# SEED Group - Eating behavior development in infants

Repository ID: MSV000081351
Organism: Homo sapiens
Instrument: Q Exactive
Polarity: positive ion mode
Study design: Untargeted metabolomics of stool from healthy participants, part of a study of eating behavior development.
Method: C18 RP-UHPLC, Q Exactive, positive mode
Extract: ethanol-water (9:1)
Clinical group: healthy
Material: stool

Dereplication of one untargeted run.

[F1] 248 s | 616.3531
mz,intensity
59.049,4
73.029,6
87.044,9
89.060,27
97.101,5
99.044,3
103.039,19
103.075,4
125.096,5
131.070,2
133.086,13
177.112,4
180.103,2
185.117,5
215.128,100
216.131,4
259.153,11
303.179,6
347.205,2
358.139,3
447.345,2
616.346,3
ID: Ion C27H54NO14+, likely [M+NH4]+ of C27H50O14; structure open. Likely class: Carboxylic acids and derivatives.
Peak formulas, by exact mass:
303.179 C15H27O6+
259.153 C13H23O5+
215.128 C11H19O4+
185.117 C10H17O3+
125.096 C8H13O+
103.039 C4H7O3+
97.101 C7H13+
89.060 C4H9O2+
87.044 C4H7O2+
73.029 C3H5O2+

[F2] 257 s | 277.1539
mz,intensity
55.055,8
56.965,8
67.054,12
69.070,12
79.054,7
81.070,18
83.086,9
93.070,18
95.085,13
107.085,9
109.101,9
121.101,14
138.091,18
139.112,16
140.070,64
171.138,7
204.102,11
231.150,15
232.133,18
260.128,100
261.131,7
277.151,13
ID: The ion is C15H21N2O3+.
Peak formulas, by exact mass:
260.128 C15H18NO3+ (loss of NH3)
232.133 C14H18NO2+ (loss of CH3NO)
231.150 C14H19N2O+ (loss of CH2O2)
204.102 C12H14NO2+ (loss of C3H7NO)
140.070 C7H10NO2+
139.112 C9H15O+
138.091 C8H12NO+
121.101 C9H13+
109.101 C8H13+
107.085 C8H11+
95.085 C7H11+
93.070 C7H9+
83.086 C6H11+
81.070 C6H9+
79.054 C6H7+
69.070 C5H9+
67.054 C5H7+
55.055 C4H7+

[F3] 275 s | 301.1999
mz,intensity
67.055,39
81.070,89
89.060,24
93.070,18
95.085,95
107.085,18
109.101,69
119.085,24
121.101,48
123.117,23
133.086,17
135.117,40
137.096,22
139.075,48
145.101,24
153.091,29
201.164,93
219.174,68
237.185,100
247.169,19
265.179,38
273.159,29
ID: Ion C16H29O5+, likely [M+H]+ of C16H28O5; structure open.
Peak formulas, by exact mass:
265.179 C16H25O3+ (loss of 2 H2O)
247.169 C16H23O2+ (loss of 3 H2O)
237.185 C15H25O2+ (loss of CH2O2 + H2O)
219.174 C15H23O+ (loss of CH6O4)
201.164 C15H21+
153.091 C9H13O2+
145.101 C11H13+
139.075 C8H11O2+
137.096 C9H13O+
135.117 C10H15+
123.117 C9H15+
121.101 C9H13+
119.085 C9H11+
109.101 C8H13+
107.085 C8H11+
95.085 C7H11+
93.070 C7H9+
89.060 C4H9O2+
81.070 C6H9+
67.055 C5H7+
Possible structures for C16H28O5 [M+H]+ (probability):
O=C(O)CCCCCCCC(=O)CCCCCCC(=O)O (in silico): 0.11
something else: 0.89

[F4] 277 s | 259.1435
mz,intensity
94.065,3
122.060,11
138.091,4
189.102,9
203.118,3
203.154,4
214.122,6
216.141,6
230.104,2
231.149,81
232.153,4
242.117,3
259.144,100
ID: The ion is C15H19N2O2+.
Peak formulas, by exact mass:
259.144 C15H19N2O2+ (precursor)
231.149 C14H19N2O+ (loss of CO)
214.122 C14H16NO+ (loss of CH3NO)
203.154 C13H19N2+ (loss of C2O2)
203.118 C12H15N2O+ (loss of C3H4O)
189.102 C11H13N2O+ (loss of C4H6O)
138.091 C8H12NO+
122.060 C7H8NO+

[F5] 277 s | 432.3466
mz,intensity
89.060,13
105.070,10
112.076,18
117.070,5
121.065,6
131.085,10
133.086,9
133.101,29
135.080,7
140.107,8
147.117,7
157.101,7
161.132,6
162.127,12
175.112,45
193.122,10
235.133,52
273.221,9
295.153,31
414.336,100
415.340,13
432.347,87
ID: Ion C27H46NO3+, likely [M+H]+ of C27H45NO3; structure open. Likely class: Steroids and steroid derivatives.
Peak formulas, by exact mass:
432.347 C27H46NO3+ (precursor)
414.336 C27H44NO2+ (loss of H2O)
273.221 C19H29O+
235.133 C14H19O3+
193.122 C12H17O2+
175.112 C12H15O+
162.127 C11H16N+
161.132 C12H17+
157.101 C12H13+
147.117 C11H15+
140.107 C8H14NO+
135.080 C9H11O+
131.085 C10H11+
121.065 C8H9O+
117.070 C9H9+
112.076 C6H10NO+
105.070 C8H9+
Possible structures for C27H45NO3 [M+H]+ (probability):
CC1CNC2C(C)C3C(CC4C5CCC6CC(O)CCC6(C)C5CCC43C)OC2(O)C1: 0.28
CC1CNC2(OC3CC4C5CCC6CC(O)CCC6(C)C5CCC4(C)C3C2C)C(O)C1: 0.03
something else: 0.69

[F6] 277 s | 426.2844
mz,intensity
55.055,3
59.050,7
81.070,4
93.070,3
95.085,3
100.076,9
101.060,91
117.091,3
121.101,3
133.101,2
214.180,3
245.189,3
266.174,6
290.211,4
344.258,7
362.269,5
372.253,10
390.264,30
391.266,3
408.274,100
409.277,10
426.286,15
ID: Ion C23H40NO6+, likely [M+H]+ of C23H39NO6; structure open.
Peak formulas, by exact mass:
426.286 C23H40NO6+ (precursor)
408.274 C23H38NO5+ (loss of H2O)
390.264 C23H36NO4+ (loss of 2 H2O)
372.253 C23H34NO3+ (loss of 3 H2O)
362.269 C22H36NO3+ (loss of CH2O2 + H2O)
344.258 C22H34NO2+ (loss of CH6O4)
290.211 C18H28NO2+
266.174 C15H24NO3+
101.060 C5H9O2+
100.076 C5H10NO+
81.070 C6H9+
59.050 C3H7O+

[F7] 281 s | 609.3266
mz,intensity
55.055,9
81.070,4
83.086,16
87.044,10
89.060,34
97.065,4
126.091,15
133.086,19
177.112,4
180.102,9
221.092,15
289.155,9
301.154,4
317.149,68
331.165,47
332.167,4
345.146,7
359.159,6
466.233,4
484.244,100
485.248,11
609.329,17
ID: Ion C33H45N4O7+, likely [M+H]+ of C33H44N4O7; structure open. Likely class: Tetrapyrroles and derivatives.
Peak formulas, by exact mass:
609.329 C33H45N4O7+ (precursor)
484.244 C26H34N3O6+
466.233 C26H32N3O5+
359.159 C19H23N2O5+
345.146 C18H21N2O5+
331.165 C18H23N2O4+
317.149 C17H21N2O4+
301.154 C17H21N2O3+
289.155 C16H21N2O3+
221.092 C11H13N2O3+
180.102 C10H14NO2+
126.091 C7H12NO+
97.065 C6H9O+
87.044 C4H7O2+
83.086 C6H11+
81.070 C6H9+
55.055 C4H7+

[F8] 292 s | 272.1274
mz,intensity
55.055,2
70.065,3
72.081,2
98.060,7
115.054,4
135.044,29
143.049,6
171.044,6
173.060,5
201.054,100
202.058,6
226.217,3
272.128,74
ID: Formula C16H17NO3, ion [M+H]+. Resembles Piperyline (O=C(C=CC=Cc1ccc2c(c1)OCO2)N1CCCC1) but not peak for peak; possibly an isomer. Class: Organoheterocyclic compounds > Benzodioxoles.
Peak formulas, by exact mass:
272.128 C16H18NO3+ (precursor)
201.054 C12H9O3+ (loss of C4H9N)
173.060 C11H9O2+ (loss of C5H9NO)
171.044 C11H7O2+
143.049 C10H7O+
135.044 C8H7O2+
115.054 C9H7+
98.060 C5H8NO+

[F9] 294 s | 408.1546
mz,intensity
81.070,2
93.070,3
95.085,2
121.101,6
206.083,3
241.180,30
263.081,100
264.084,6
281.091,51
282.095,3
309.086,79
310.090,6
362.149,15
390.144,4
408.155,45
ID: Ion C22H22N3O5+, likely [M+H]+ of C22H21N3O5; structure open.
Peak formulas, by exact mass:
408.155 C22H22N3O5+ (precursor)
390.144 C22H20N3O4+ (loss of H2O)
362.149 C21H20N3O3+ (loss of CH2O2)
309.086 C17H13N2O4+ (loss of C5H9NO)
281.091 C16H13N2O3+
263.081 C16H11N2O2+
121.101 C9H13+
Possible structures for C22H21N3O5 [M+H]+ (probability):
CC(C)C(NC(=O)c1cc2c([nH]c3ccccc32)c(-c2ccc(CO)o2)n1)C(=O)O (in silico): 0.23
something else: 0.77

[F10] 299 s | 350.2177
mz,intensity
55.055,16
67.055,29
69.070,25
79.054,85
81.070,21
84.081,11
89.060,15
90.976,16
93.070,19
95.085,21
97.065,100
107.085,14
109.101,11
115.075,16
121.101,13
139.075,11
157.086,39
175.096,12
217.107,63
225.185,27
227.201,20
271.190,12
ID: Ion C16H32NO7+, likely [M+NH4]+ of C16H28O7; structure open.
Peak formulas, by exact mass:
271.190 C15H27O4+ (loss of CH5NO3)
227.201 C14H27O2+
225.185 C14H25O2+
217.107 C10H17O5+
175.096 C8H15O4+
157.086 C8H13O3+
139.075 C8H11O2+
121.101 C9H13+
115.075 C6H11O2+
109.101 C8H13+
107.085 C8H11+
97.065 C6H9O+
95.085 C7H11+
93.070 C7H9+
89.060 C4H9O2+
81.070 C6H9+
79.054 C6H7+
69.070 C5H9+
67.055 C5H7+
55.055 C4H7+

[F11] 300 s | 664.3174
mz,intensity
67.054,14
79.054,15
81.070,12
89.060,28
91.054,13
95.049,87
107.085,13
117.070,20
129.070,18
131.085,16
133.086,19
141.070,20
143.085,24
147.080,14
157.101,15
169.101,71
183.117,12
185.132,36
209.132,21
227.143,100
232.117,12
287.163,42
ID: Ion C30H50NO15+, likely [M+NH4]+ of C30H46O15; structure open.
Peak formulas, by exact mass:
287.163 C18H23O3+
232.117 C10H18NO5+
227.143 C16H19O+
209.132 C16H17+
185.132 C14H17+
183.117 C14H15+
169.101 C13H13+
157.101 C12H13+
147.080 C10H11O+
143.085 C11H11+
141.070 C11H9+
131.085 C10H11+
129.070 C10H9+
117.070 C9H9+
107.085 C8H11+
95.049 C6H7O+
91.054 C7H7+
89.060 C4H9O2+
81.070 C6H9+
79.054 C6H7+
67.054 C5H7+

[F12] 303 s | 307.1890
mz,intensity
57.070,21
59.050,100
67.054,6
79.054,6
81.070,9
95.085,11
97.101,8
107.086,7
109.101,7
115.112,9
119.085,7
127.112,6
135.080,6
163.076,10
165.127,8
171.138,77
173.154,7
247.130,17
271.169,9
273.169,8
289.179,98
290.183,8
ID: Ion formula probably C18H27O4+.
Peak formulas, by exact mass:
289.179 C18H25O3+ (loss of H2O)
271.169 C18H23O2+ (loss of 2 H2O)
173.154 C10H21O2+
171.138 C10H19O2+
165.127 C11H17O+
163.076 C10H11O2+
135.080 C9H11O+
127.112 C8H15O+
119.085 C9H11+
115.112 C7H15O+
109.101 C8H13+
107.086 C8H11+
97.101 C7H13+
95.085 C7H11+
81.070 C6H9+
79.054 C6H7+
67.054 C5H7+
59.050 C3H7O+
57.070 C4H9+

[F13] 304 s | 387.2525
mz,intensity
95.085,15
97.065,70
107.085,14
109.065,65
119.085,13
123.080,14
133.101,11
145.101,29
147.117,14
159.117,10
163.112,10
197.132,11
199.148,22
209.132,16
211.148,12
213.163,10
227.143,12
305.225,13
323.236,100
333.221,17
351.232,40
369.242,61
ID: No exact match. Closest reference: Prorenoate, CC12CCC(=O)C=C1C1CC1C1C2CCC2(C)C1CCC2(O)CCC(=O)O ([M+H]+ 373.2373), shifted by +14.0157 (+CH2). Likely C24H34O4, observed as [M+H]+. The scaffold is a hypothesis.
Peak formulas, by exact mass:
369.242 C24H33O3+ (loss of H2O)
351.232 C24H31O2+ (loss of 2 H2O)
333.221 C24H29O+ (loss of 3 H2O)
227.143 C16H19O+
209.132 C16H17+
199.148 C15H19+
197.132 C15H17+
163.112 C11H15O+
159.117 C12H15+
147.117 C11H15+
145.101 C11H13+
123.080 C8H11O+
119.085 C9H11+
109.065 C7H9O+
107.085 C8H11+
97.065 C6H9O+
95.085 C7H11+

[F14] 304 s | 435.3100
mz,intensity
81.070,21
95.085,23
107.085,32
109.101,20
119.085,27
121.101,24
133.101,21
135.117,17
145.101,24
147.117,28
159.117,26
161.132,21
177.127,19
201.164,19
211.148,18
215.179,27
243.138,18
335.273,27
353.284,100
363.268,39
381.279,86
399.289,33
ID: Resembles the [M+H]+ spectrum of 12-Ketolithocholic acid (CC(CCC(=O)O)C1CCC2C3CCC4CC(O)CCC4(C)C3CC(=O)C12C, m/z 391.2843); the precursor differs by +C2H4O. Ion C26H43O5+, neutral C26H42O5. The scaffold is a hypothesis.
Peak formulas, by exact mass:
399.289 C26H39O3+ (loss of 2 H2O)
381.279 C26H37O2+ (loss of 3 H2O)
363.268 C26H35O+ (loss of H8O4)
353.284 C25H37O+ (loss of CH6O4)
215.179 C16H23+
201.164 C15H21+
177.127 C12H17O+
161.132 C12H17+
159.117 C12H15+
147.117 C11H15+
145.101 C11H13+
135.117 C10H15+
121.101 C9H13+
119.085 C9H11+
109.101 C8H13+
107.085 C8H11+
95.085 C7H11+
81.070 C6H9+

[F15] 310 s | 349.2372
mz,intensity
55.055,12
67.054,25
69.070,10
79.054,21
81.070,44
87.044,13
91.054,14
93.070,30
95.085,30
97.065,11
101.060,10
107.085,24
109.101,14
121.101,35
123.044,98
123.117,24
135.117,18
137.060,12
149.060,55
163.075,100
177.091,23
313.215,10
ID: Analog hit: 5-(1,2,4a,5-tetramethyl-7-oxo-3,4,8,8a-tetrahydro-2H-naphthalen-1-yl)-3-methylpentanoic acid | CC1=CC(=O)CC2C1(C)CCC(C)C2(C)CCC(C)CC(=O)O | [M+H]+ | delta +27.9949 | +CO. Formula C21H32O4, [M+H]+. The formula is firmer than the structure.
Peak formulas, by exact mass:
177.091 C11H13O2+
163.075 C10H11O2+
149.060 C9H9O2+
137.060 C8H9O2+
135.117 C10H15+
123.117 C9H15+
123.044 C7H7O2+
121.101 C9H13+
109.101 C8H13+
107.085 C8H11+
97.065 C6H9O+
95.085 C7H11+
93.070 C7H9+
91.054 C7H7+
81.070 C6H9+
79.054 C6H7+
69.070 C5H9+
67.054 C5H7+
55.055 C4H7+

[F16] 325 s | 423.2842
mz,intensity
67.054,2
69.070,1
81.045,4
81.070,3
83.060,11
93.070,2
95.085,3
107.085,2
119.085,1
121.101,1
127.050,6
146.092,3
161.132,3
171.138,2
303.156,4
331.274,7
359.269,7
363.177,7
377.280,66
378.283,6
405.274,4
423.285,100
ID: Ion C23H39N2O5+, likely [M+H]+ of C23H38N2O5; structure open.
Peak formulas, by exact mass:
423.285 C23H39N2O5+ (precursor)
405.274 C23H37N2O4+ (loss of H2O)
377.280 C22H37N2O3+ (loss of CH2O2)
359.269 C22H35N2O2+ (loss of CH2O2 + H2O)
331.274 C21H35N2O+ (loss of C2H4O4)
127.050 C5H7N2O2+
95.085 C7H11+
83.060 C4H7N2+
81.070 C6H9+
81.045 C4H5N2+

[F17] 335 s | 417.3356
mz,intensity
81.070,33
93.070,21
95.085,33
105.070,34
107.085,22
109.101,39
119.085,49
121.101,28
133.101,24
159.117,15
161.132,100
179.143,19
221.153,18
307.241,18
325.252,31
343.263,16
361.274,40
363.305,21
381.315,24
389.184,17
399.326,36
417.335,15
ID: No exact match. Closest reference: Panaxatriol, CC1(C)CCCC(C)(C2CCC3(C)C2C(O)CC2C4(C)CCC(O)C(C)(C)C4C(O)CC23C)O1 ([M+H-H2O]+ 459.3833), shifted by -42.0470 (-C3H6). Ion formula C27H45O3+. The scaffold is a hypothesis.
Peak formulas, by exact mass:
417.335 C27H45O3+ (precursor)
399.326 C27H43O2+ (loss of H2O)
381.315 C27H41O+ (loss of 2 H2O)
363.305 C27H39+ (loss of 3 H2O)
179.143 C12H19O+
161.132 C12H17+
159.117 C12H15+
121.101 C9H13+
119.085 C9H11+
109.101 C8H13+
107.085 C8H11+
105.070 C8H9+
95.085 C7H11+
93.070 C7H9+
81.070 C6H9+

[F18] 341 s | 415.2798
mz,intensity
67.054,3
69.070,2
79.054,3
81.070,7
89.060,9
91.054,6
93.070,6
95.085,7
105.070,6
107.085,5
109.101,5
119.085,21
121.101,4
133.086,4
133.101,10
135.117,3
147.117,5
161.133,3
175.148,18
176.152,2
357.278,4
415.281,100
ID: The ion is C24H40NaO4+.
Peak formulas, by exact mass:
415.281 C24H40NaO4+ (precursor)
175.148 C13H19+
161.133 C12H17+
147.117 C11H15+
135.117 C10H15+
121.101 C9H13+
119.085 C9H11+
109.101 C8H13+
107.085 C8H11+
105.070 C8H9+
95.085 C7H11+
93.070 C7H9+
91.054 C7H7+
81.070 C6H9+
79.054 C6H7+
69.070 C5H9+
67.054 C5H7+

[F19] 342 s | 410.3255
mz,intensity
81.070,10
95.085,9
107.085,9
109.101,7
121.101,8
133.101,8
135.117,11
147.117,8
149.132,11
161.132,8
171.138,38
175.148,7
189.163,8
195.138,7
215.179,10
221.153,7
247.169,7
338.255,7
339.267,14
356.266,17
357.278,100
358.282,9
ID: [M+NH4]+ of C24H40O4: ChenoDeoxyCholic acid, CC(CCC(=O)O)C1CCC2C3C(O)CC4CC(O)CCC4(C)C3CCC12C, or an isomer much like it. Likely class: Steroids and steroid derivatives.
Peak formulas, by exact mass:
357.278 C24H37O2+ (loss of 2 H2O + NH3)
339.267 C24H35O+ (loss of H9NO3)
221.153 C14H21O2+
215.179 C16H23+
195.138 C12H19O2+
189.163 C14H21+
175.148 C13H19+
171.138 C10H19O2+
161.132 C12H17+
149.132 C11H17+
147.117 C11H15+
135.117 C10H15+
121.101 C9H13+
109.101 C8H13+
107.085 C8H11+
95.085 C7H11+
81.070 C6H9+
Possible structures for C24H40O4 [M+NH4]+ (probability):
Deoxycholic acid, CC(CCC(=O)O)C1CCC2C3CCC4CC(O)CCC4(C)C3CC(O)C12C: 0.30
CC(CCC(=O)O)C1CCC2C3CCC4CC(O)CCC4(C)C3C(O)CC12C: 0.07
Hyodeoxycholic acid, CC(CCC(=O)O)C1CCC2C3CC(O)C4CC(O)CCC4(C)C3CCC12C: 0.06
11beta,12beta-Dihydroxy-5beta-cholan-24-oic Acid, CC(CCC(=O)O)C1CCC2C3CCC4CCCCC4(C)C3C(O)C(O)C12C: 0.06
ChenoDeoxyCholic acid, CC(CCC(=O)O)C1CCC2C3C(O)CC4CC(O)CCC4(C)C3CCC12C: 0.06
something else: 0.45

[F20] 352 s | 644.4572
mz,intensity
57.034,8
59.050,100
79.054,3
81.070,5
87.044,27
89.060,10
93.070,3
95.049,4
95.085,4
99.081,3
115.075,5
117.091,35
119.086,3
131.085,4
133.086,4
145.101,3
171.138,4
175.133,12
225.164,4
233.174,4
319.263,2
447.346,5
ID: Ion C31H66NO12+, likely [M+NH4]+ of C31H62O12; structure open.
Peak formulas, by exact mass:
233.174 C12H25O4+
175.133 C9H19O3+
117.091 C6H13O2+
115.075 C6H11O2+
95.085 C7H11+
89.060 C4H9O2+
87.044 C4H7O2+
81.070 C6H9+
59.050 C3H7O+
57.034 C3H5O+
